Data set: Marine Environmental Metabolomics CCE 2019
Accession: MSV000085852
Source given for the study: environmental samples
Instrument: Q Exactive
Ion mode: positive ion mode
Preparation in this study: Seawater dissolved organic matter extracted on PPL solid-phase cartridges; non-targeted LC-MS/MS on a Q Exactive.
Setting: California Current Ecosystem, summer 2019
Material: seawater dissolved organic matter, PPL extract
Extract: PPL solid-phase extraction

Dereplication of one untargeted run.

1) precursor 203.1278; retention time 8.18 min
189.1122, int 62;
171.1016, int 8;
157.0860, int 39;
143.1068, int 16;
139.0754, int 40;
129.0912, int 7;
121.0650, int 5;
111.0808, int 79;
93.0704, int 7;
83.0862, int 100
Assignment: Ion C10H19O4+, likely [M+H]+ of C10H18O4; structure open. Class: Fatty Acyls.
Chance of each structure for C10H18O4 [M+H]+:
- 18% 8-ethoxy-8-oxooctanoic acid, CCOC(=O)CCCCCCC(=O)O
- 13% Dimethyl suberate, COC(=O)CCCCCCC(=O)OC
- 9% Sebacic acid, O=C(O)CCCCCCCCC(=O)O
- 8% COC(=O)CCCCCCCC(=O)O
- 52% other
Annotated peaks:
- 83.0862 = C6H11+
- 93.0704 = C7H9+
- 111.0808 = C7H11O+ loss of C3H8O3
- 121.0650 = C8H9O+ loss of C2H10O3
- 129.0912 = C7H13O2+ loss of C3H6O2
- 139.0754 = C8H11O2+ loss of C2H8O2
- 143.1068 = C8H15O2+ loss of C2H4O2
- 157.0860 = C8H13O3+ loss of C2H6O
- 171.1016 = C9H15O3+ loss of CH4O
- 189.1122 = C9H17O4+ loss of CH2

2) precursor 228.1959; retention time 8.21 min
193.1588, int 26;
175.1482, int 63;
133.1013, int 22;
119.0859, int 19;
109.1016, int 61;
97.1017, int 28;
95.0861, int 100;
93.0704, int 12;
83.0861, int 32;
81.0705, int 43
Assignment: The ion is C13H26NO2+. Class: Fatty Acyls.
Annotated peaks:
- 81.0705 = C6H9+
- 83.0861 = C6H11+
- 93.0704 = C7H9+
- 95.0861 = C7H11+
- 97.1017 = C7H13+
- 109.1016 = C8H13+
- 119.0859 = C9H11+
- 133.1013 = C10H13+ loss of C3H13NO2
- 175.1482 = C13H19+ loss of 2 H2O + NH3
- 193.1588 = C13H21O+ loss of H2O + NH3

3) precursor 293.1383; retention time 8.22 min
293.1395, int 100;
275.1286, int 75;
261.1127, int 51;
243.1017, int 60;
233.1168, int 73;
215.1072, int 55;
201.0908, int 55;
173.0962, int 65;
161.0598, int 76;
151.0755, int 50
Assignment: The ion is C16H21O5+.
Annotated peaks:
- 151.0755 = C9H11O2+
- 161.0598 = C10H9O2+
- 215.1072 = C14H15O2+ loss of C2H6O3
- 243.1017 = C15H15O3+ loss of CH6O2
- 261.1127 = C15H17O4+ loss of CH4O
- 275.1286 = C16H19O4+ loss of H2O
- 293.1395 = C16H21O5+ precursor

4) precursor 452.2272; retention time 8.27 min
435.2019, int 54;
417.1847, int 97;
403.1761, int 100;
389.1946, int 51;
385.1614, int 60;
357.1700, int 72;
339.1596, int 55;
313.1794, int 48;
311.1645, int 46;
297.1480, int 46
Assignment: Ion C23H34NO8+, likely [M+NH4]+ of C23H30O8; structure open.
Annotated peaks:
- 311.1645 = C20H23O3+
- 339.1596 = C21H23O4+
- 357.1700 = C21H25O5+ loss of C2H9NO3
- 403.1761 = C22H27O7+ loss of CH7NO
- 435.2019 = C23H31O8+ loss of NH3

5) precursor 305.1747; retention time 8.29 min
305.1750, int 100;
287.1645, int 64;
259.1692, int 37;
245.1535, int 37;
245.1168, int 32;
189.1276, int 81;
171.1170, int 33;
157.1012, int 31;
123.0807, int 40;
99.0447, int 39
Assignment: The ion is C18H25O4+.
Annotated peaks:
- 99.0447 = C5H7O2+
- 123.0807 = C8H11O+
- 157.1012 = C12H13+
- 171.1170 = C13H15+
- 189.1276 = C13H17O+
- 287.1645 = C18H23O3+ loss of H2O
- 305.1750 = C18H25O4+ precursor

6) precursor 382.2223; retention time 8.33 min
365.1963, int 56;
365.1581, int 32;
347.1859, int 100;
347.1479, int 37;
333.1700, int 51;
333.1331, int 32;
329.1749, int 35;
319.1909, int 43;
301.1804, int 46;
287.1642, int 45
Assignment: Ion C20H32NO6+, likely [M+NH4]+ of C20H28O6; structure open.
Annotated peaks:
- 301.1804 = C19H25O3+ loss of CH7NO3
- 319.1909 = C19H27O4+ loss of CH5NO2
- 333.1700 = C19H25O5+ loss of CH7NO
- 347.1859 = C20H27O5+ loss of H2O + NH3
- 365.1963 = C20H29O6+ loss of NH3

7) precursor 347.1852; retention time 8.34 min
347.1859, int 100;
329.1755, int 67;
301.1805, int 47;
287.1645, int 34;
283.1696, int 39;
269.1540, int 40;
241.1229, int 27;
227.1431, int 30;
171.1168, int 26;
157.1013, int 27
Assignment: The ion is C20H27O5+.
Annotated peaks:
- 157.1013 = C12H13+
- 171.1168 = C13H15+
- 227.1431 = C16H19O+
- 241.1229 = C16H17O2+
- 269.1540 = C18H21O2+ loss of C2H6O3
- 283.1696 = C19H23O2+ loss of CH2O2 + H2O
- 287.1645 = C18H23O3+ loss of C2H4O2
- 301.1805 = C19H25O3+ loss of CH2O2
- 329.1755 = C20H25O4+ loss of H2O
- 347.1859 = C20H27O5+ precursor

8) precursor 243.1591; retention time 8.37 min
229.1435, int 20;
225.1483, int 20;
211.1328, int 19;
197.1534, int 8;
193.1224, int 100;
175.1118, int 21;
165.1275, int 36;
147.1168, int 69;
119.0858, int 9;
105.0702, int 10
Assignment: Ion C13H23O4+, likely [M+H]+ of C13H22O4; structure open.
Annotated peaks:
- 105.0702 = C8H9+
- 119.0858 = C9H11+
- 147.1168 = C11H15+ loss of C2H8O4
- 165.1275 = C11H17O+ loss of C2H6O3
- 175.1118 = C12H15O+ loss of CH8O3
- 193.1224 = C12H17O2+ loss of CH6O2
- 211.1328 = C12H19O3+ loss of CH4O
- 229.1435 = C12H21O4+ loss of CH2

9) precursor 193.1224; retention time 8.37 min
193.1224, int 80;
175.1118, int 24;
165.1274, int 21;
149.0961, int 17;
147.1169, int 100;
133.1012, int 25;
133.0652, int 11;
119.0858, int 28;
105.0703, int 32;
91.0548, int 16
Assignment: The ion is C12H17O2+. Possibly an in-source product of 8.
Annotated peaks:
- 91.0548 = C7H7+
- 105.0703 = C8H9+ loss of C4H8O2
- 119.0858 = C9H11+ loss of C3H6O2
- 133.0652 = C9H9O+ loss of C3H8O
- 133.1012 = C10H13+ loss of C2H4O2
- 147.1169 = C11H15+ loss of CH2O2
- 149.0961 = C10H13O+ loss of C2H4O
- 165.1274 = C11H17O+ loss of CO
- 175.1118 = C12H15O+ loss of H2O
- 193.1224 = C12H17O2+ precursor

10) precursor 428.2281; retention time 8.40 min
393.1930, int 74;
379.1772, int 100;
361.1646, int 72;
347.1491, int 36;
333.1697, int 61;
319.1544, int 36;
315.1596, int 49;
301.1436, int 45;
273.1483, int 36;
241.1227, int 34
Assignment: Ion C21H34NO8+, likely [M+NH4]+ of C21H30O8; structure open.
Annotated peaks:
- 301.1436 = C18H21O4+
- 315.1596 = C19H23O4+
- 319.1544 = C18H23O5+
- 379.1772 = C20H27O7+ loss of CH7NO
- 393.1930 = C21H29O7+ loss of H2O + NH3

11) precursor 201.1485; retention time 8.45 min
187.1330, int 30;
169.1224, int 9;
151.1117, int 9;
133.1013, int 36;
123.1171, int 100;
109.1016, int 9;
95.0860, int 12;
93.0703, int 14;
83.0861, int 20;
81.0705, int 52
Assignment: Ion C11H21O3+, likely [M+H]+ of C11H20O3; structure open. Class: Fatty Acyls.
Chance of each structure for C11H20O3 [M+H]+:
- 43% Methyl 9-oxodecanoate, COC(=O)CCCCCCCC(C)=O
- 5% methyl (2S,4S,6R)-2,4,6-trimethyl-7-oxoheptanoate, COC(=O)C(C)CC(C)CC(C)C=O
- 52% other
Annotated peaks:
- 81.0705 = C6H9+
- 83.0861 = C6H11+
- 93.0703 = C7H9+
- 95.0860 = C7H11+
- 109.1016 = C8H13+ loss of C3H8O3
- 123.1171 = C9H15+ loss of C2H6O3
- 133.1013 = C10H13+ loss of CH8O3
- 151.1117 = C10H15O+ loss of CH6O2
- 169.1224 = C10H17O2+ loss of CH4O
- 187.1330 = C10H19O3+ loss of CH2

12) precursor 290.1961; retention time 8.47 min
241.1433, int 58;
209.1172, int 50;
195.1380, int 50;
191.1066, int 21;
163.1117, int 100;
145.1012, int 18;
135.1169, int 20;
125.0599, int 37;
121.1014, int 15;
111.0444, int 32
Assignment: Ion C14H28NO5+, likely [M+NH4]+ of C14H24O5; structure open.
Chance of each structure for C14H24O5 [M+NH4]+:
- 10% dimethyl 6-oxododecanedioate, COC(=O)CCCCCC(=O)CCCCC(=O)OC
- 90% other
Annotated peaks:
- 111.0444 = C6H7O2+
- 121.1014 = C9H13+
- 125.0599 = C7H9O2+
- 135.1169 = C10H15+
- 145.1012 = C11H13+
- 163.1117 = C11H15O+
- 191.1066 = C12H15O2+ loss of C2H13NO3
- 195.1380 = C12H19O2+ loss of C2H9NO3
- 209.1172 = C12H17O3+ loss of C2H11NO2

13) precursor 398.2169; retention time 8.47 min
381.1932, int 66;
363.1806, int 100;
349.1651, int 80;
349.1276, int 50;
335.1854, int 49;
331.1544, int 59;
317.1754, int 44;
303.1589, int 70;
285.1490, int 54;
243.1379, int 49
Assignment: Ion C20H32NO7+, likely [M+NH4]+ of C20H28O7; structure open.
Annotated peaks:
- 285.1490 = C18H21O3+
- 317.1754 = C19H25O4+ loss of CH7NO3
- 331.1544 = C19H23O5+ loss of CH9NO2
- 349.1651 = C19H25O6+ loss of CH7NO
- 363.1806 = C20H27O6+ loss of H2O + NH3
- 381.1932 = C20H29O7+ loss of NH3

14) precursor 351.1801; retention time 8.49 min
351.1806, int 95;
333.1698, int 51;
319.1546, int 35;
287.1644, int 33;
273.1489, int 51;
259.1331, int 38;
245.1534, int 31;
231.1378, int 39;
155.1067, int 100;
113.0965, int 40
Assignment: The ion is C19H27O6+.
Annotated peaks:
- 113.0965 = C7H13O+
- 155.1067 = C9H15O2+
- 259.1331 = C16H19O3+ loss of C3H8O3
- 273.1489 = C17H21O3+ loss of C2H6O3
- 287.1644 = C18H23O3+ loss of CH2O2 + H2O
- 319.1546 = C18H23O5+ loss of CH4O
- 351.1806 = C19H27O6+ precursor

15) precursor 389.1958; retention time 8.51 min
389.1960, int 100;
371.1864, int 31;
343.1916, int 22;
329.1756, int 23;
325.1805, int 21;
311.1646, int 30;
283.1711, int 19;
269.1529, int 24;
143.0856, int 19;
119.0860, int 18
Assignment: The ion is C22H29O6+.
Annotated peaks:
- 119.0860 = C9H11+
- 143.0856 = C11H11+
- 283.1711 = C19H23O2+
- 311.1646 = C20H23O3+ loss of C2H6O3
- 325.1805 = C21H25O3+ loss of CH2O2 + H2O
- 329.1756 = C20H25O4+ loss of C2H4O2
- 343.1916 = C21H27O4+ loss of CH2O2
- 371.1864 = C22H27O5+ loss of H2O
- 389.1960 = C22H29O6+ precursor

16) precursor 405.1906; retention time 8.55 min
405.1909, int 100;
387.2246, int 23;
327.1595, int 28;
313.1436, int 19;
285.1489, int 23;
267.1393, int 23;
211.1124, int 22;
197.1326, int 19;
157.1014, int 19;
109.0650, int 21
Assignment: The ion is C22H29O7+.
Annotated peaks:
- 109.0650 = C7H9O+
- 157.1014 = C12H13+
- 197.1326 = C15H17+
- 211.1124 = C15H15O+
- 267.1393 = C18H19O2+
- 285.1489 = C18H21O3+
- 327.1595 = C20H23O4+ loss of C2H6O3
- 405.1909 = C22H29O7+ precursor

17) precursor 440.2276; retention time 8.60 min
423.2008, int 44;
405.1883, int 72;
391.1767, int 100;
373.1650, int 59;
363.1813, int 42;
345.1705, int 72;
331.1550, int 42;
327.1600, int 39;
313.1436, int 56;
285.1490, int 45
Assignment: Ion C22H34NO8+, likely [M+NH4]+ of C22H30O8; structure open.
Annotated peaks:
- 327.1600 = C20H23O4+
- 331.1550 = C19H23O5+
- 345.1705 = C20H25O5+ loss of C2H9NO3
- 363.1813 = C20H27O6+ loss of C2H7NO2
- 373.1650 = C21H25O6+ loss of CH9NO2
- 391.1767 = C21H27O7+ loss of CH7NO

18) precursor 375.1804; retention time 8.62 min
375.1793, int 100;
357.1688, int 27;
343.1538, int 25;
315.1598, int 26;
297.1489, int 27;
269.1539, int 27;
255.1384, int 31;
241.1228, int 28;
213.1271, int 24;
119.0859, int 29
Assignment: No confident match or formula.

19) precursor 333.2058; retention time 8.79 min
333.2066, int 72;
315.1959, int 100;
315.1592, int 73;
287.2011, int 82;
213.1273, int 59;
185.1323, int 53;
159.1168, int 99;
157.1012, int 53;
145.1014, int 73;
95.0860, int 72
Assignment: The ion is C20H29O4+.
Annotated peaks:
- 95.0860 = C7H11+
- 145.1014 = C11H13+
- 157.1012 = C12H13+
- 159.1168 = C12H15+
- 185.1323 = C14H17+
- 213.1273 = C15H17O+
- 287.2011 = C19H27O2+ loss of CH2O2
- 315.1959 = C20H27O3+ loss of H2O
- 333.2066 = C20H29O4+ precursor

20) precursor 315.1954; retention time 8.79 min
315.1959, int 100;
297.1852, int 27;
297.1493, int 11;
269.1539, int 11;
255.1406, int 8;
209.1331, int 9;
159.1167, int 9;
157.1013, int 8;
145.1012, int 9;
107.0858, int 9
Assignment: The ion is C20H27O3+.
Annotated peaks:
- 107.0858 = C8H11+
- 145.1012 = C11H13+
- 157.1013 = C12H13+
- 159.1167 = C12H15+
- 209.1331 = C16H17+
- 269.1539 = C18H21O2+ loss of C2H6O
- 297.1852 = C20H25O2+ loss of H2O
- 315.1959 = C20H27O3+ precursor

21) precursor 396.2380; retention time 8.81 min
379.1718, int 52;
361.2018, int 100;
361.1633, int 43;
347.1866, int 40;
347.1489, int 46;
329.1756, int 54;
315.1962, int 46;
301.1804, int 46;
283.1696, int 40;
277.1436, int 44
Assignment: Ion C21H34NO6+, likely [M+NH4]+ of C21H30O6; structure open.
Annotated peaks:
- 277.1436 = C16H21O4+
- 283.1696 = C19H23O2+
- 301.1804 = C19H25O3+ loss of C2H9NO3
- 315.1962 = C20H27O3+ loss of CH7NO3
- 329.1756 = C20H25O4+ loss of CH9NO2
- 347.1866 = C20H27O5+ loss of CH7NO
- 361.2018 = C21H29O5+ loss of H2O + NH3

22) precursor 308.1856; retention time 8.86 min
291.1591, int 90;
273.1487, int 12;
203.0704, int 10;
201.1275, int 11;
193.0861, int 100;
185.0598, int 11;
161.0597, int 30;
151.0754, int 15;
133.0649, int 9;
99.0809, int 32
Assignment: Ion C17H26NO4+, likely [M+NH4]+ of C17H22O4; structure open.
Annotated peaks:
- 99.0809 = C6H11O+
- 133.0649 = C9H9O+
- 151.0754 = C9H11O2+
- 161.0597 = C10H9O2+
- 193.0861 = C11H13O3+
- 201.1275 = C14H17O+
- 273.1487 = C17H21O3+ loss of H2O + NH3

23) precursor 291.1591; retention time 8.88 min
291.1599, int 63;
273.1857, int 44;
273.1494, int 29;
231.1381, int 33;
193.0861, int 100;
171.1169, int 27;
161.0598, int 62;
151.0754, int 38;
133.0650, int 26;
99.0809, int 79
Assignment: The ion is C17H23O4+.
Annotated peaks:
- 99.0809 = C6H11O+
- 133.0650 = C9H9O+
- 151.0754 = C9H11O2+
- 161.0598 = C10H9O2+
- 171.1169 = C13H15+
- 193.0861 = C11H13O3+ loss of C6H10O
- 231.1381 = C15H19O2+ loss of C2H4O2
- 273.1494 = C17H21O3+ loss of H2O
- 291.1599 = C17H23O4+ precursor

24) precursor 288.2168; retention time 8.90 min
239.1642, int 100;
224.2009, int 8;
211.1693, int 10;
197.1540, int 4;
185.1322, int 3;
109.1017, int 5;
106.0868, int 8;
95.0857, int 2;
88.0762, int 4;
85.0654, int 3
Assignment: Ion C15H30NO4+, likely [M+NH4]+ of C15H26O4; structure open.
Annotated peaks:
- 109.1017 = C8H13+
- 197.1540 = C12H21O2+ loss of C3H9NO2
- 211.1693 = C13H23O2+ loss of C2H7NO2
- 224.2009 = C14H26NO+ loss of CH2O2 + H2O
- 239.1642 = C14H23O3+ loss of CH7NO

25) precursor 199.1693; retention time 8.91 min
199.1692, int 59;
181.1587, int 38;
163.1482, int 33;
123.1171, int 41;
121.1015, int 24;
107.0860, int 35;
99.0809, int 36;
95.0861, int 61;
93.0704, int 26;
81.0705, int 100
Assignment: The ion is C12H23O2+.
Annotated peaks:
- 81.0705 = C6H9+
- 93.0704 = C7H9+
- 95.0861 = C7H11+
- 99.0809 = C6H11O+
- 107.0860 = C8H11+ loss of C4H12O2
- 121.1015 = C9H13+ loss of C3H10O2
- 123.1171 = C9H15+ loss of C3H8O2
- 163.1482 = C12H19+ loss of 2 H2O
- 181.1587 = C12H21O+ loss of H2O
- 199.1692 = C12H23O2+ precursor

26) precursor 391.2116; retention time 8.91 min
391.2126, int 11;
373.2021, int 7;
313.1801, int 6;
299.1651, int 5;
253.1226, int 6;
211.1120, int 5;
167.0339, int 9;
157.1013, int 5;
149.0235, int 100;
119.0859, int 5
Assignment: The ion is C22H31O6+.
Annotated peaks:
- 119.0859 = C9H11+
- 149.0235 = C8H5O3+
- 157.1013 = C12H13+
- 167.0339 = C8H7O4+
- 211.1120 = C15H15O+
- 299.1651 = C19H23O3+ loss of C3H8O3
- 313.1801 = C20H25O3+ loss of C2H6O3
- 373.2021 = C22H29O5+ loss of H2O
- 391.2126 = C22H31O6+ precursor

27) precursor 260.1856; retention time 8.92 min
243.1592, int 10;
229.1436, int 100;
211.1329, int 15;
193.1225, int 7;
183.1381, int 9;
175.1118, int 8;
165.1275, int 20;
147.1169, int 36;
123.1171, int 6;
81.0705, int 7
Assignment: Ion C13H26NO4+, likely [M+NH4]+ of C13H22O4; structure open.
Annotated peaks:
- 81.0705 = C6H9+
- 123.1171 = C9H15+
- 147.1169 = C11H15+
- 165.1275 = C11H17O+ loss of C2H9NO3
- 175.1118 = C12H15O+ loss of CH11NO3
- 183.1381 = C11H19O2+ loss of C2H7NO2
- 193.1225 = C12H17O2+ loss of CH9NO2
- 211.1329 = C12H19O3+ loss of CH7NO
- 229.1436 = C12H21O4+ loss of CH5N
- 243.1592 = C13H23O4+ loss of NH3

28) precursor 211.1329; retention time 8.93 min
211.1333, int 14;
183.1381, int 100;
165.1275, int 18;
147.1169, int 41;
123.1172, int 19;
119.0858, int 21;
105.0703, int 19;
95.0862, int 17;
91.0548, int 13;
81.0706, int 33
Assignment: The ion is C12H19O3+.
Annotated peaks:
- 81.0706 = C6H9+
- 91.0548 = C7H7+
- 95.0862 = C7H11+
- 105.0703 = C8H9+
- 119.0858 = C9H11+ loss of C3H8O3
- 123.1172 = C9H15+ loss of C3H4O3
- 147.1169 = C11H15+ loss of CH2O2 + H2O
- 165.1275 = C11H17O+ loss of CH2O2
- 183.1381 = C11H19O2+ loss of CO
- 211.1333 = C12H19O3+ precursor

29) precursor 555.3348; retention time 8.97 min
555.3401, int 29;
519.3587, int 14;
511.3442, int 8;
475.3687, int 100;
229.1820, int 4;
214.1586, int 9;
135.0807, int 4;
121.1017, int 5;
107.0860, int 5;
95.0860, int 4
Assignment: Not annotated.

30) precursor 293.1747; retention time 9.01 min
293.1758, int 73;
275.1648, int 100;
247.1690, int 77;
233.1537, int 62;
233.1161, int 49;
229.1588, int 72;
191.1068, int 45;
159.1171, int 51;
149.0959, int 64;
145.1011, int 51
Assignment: The ion is C17H25O4+.
Annotated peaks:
- 145.1011 = C11H13+
- 149.0959 = C10H13O+
- 159.1171 = C12H15+
- 191.1068 = C12H15O2+
- 229.1588 = C16H21O+ loss of CH2O2 + H2O
- 233.1537 = C15H21O2+ loss of C2H4O2
- 275.1648 = C17H23O3+ loss of H2O
- 293.1758 = C17H25O4+ precursor

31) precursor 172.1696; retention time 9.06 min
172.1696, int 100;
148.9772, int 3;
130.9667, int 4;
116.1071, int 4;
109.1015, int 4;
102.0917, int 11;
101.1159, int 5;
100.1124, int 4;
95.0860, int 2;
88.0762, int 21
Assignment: Ion C10H22NO+, likely [M+H]+ of C10H21NO; structure open.
Chance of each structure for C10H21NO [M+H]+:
- 12% Decanamide, CCCCCCCCCC(N)=O
- 7% N,N-Dimethyloctanamide, CCCCCCCC(=O)N(C)C
- 81% other
Annotated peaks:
- 88.0762 = C4H10NO+ loss of C6H12
- 95.0860 = C7H11+ loss of C3H11NO
- 100.1124 = C6H14N+ loss of C4H8O
- 102.0917 = C5H12NO+ loss of C5H10
- 109.1015 = C8H13+ loss of C2H9NO
- 116.1071 = C6H14NO+ loss of C4H8
- 172.1696 = C10H22NO+ precursor

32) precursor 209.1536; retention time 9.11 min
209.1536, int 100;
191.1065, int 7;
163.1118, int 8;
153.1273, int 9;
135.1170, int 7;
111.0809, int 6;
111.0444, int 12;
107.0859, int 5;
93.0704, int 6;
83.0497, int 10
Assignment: The ion is C13H21O2+.
Annotated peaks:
- 83.0497 = C5H7O+
- 93.0704 = C7H9+
- 107.0859 = C8H11+
- 111.0444 = C6H7O2+ loss of C7H14
- 111.0809 = C7H11O+ loss of C6H10O
- 135.1170 = C10H15+ loss of C3H6O2
- 153.1273 = C10H17O+ loss of C3H4O
- 163.1118 = C11H15O+ loss of C2H6O
- 209.1536 = C13H21O2+ precursor

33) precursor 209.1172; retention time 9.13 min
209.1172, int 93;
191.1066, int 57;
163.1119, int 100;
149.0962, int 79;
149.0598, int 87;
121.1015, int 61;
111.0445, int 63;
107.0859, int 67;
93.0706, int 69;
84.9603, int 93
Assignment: The ion is C12H17O3+.
Annotated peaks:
- 93.0706 = C7H9+
- 107.0859 = C8H11+
- 111.0445 = C6H7O2+ loss of C6H10O
- 121.1015 = C9H13+ loss of C3H4O3
- 149.0598 = C9H9O2+ loss of C3H8O
- 149.0962 = C10H13O+ loss of C2H4O2
- 163.1119 = C11H15O+ loss of CH2O2
- 191.1066 = C12H15O2+ loss of H2O
- 209.1172 = C12H17O3+ precursor

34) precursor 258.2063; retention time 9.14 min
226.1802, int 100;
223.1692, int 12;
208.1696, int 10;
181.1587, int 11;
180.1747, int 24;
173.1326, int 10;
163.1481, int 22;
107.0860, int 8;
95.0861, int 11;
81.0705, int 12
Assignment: Ion C14H28NO3+, likely [M+H]+ of C14H27NO3; structure open. Class: Fatty Acyls.
Chance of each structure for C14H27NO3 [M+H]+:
- 9% COC(=O)CCCCCCCCCCCC(N)=O (in silico)
- 3% 14-amino-14-oxotetradecanoic acid, NC(=O)CCCCCCCCCCCCC(=O)O (in silico)
- 88% other
Annotated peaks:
- 81.0705 = C6H9+
- 95.0861 = C7H11+
- 107.0860 = C8H11+
- 163.1481 = C12H19+ loss of C2H9NO3
- 173.1326 = C13H17+ loss of CH11NO3
- 180.1747 = C12H22N+ loss of C2H6O3
- 181.1587 = C12H21O+ loss of C2H7NO2
- 208.1696 = C13H22NO+ loss of CH6O2
- 223.1692 = C14H23O2+ loss of H2O + NH3
- 226.1802 = C13H24NO2+ loss of CH4O

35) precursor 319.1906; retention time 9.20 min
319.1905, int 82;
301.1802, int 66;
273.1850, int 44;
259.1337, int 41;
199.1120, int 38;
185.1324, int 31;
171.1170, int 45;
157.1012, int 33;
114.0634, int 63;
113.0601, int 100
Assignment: The ion is C19H27O4+.
Annotated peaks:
- 113.0601 = C6H9O2+
- 157.1012 = C12H13+
- 171.1170 = C13H15+
- 185.1324 = C14H17+
- 199.1120 = C14H15O+
- 259.1337 = C16H19O3+ loss of C3H8O
- 273.1850 = C18H25O2+ loss of CH2O2
- 301.1802 = C19H25O3+ loss of H2O
- 319.1905 = C19H27O4+ precursor

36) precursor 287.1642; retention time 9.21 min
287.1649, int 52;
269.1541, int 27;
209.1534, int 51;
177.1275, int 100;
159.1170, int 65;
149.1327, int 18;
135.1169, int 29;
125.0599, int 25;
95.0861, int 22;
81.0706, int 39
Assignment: The ion is C18H23O3+.
Annotated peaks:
- 81.0706 = C6H9+
- 95.0861 = C7H11+
- 125.0599 = C7H9O2+
- 135.1169 = C10H15+
- 149.1327 = C11H17+
- 159.1170 = C12H15+
- 177.1275 = C12H17O+
- 269.1541 = C18H21O2+ loss of H2O
- 287.1649 = C18H23O3+ precursor

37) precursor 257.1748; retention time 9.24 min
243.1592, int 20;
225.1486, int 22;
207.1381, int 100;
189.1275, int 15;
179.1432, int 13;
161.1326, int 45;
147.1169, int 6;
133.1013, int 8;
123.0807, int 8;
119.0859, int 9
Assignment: Ion C14H25O4+, likely [M+H]+ of C14H24O4; structure open.
Annotated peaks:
- 119.0859 = C9H11+
- 123.0807 = C8H11O+
- 133.1013 = C10H13+
- 147.1169 = C11H15+
- 161.1326 = C12H17+ loss of C2H8O4
- 179.1432 = C12H19O+ loss of C2H6O3
- 189.1275 = C13H17O+ loss of CH8O3
- 207.1381 = C13H19O2+ loss of CH6O2
- 225.1486 = C13H21O3+ loss of CH4O
- 243.1592 = C13H23O4+ loss of CH2

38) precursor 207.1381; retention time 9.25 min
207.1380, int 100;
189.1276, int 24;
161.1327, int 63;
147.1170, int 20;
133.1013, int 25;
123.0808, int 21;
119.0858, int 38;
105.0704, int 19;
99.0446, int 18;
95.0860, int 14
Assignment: The ion is C13H19O2+.
Annotated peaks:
- 95.0860 = C7H11+
- 99.0446 = C5H7O2+
- 105.0704 = C8H9+
- 119.0858 = C9H11+ loss of C4H8O2
- 123.0808 = C8H11O+ loss of C5H8O
- 133.1013 = C10H13+ loss of C3H6O2
- 147.1170 = C11H15+ loss of C2H4O2
- 161.1327 = C12H17+ loss of CH2O2
- 189.1276 = C13H17O+ loss of H2O
- 207.1380 = C13H19O2+ precursor
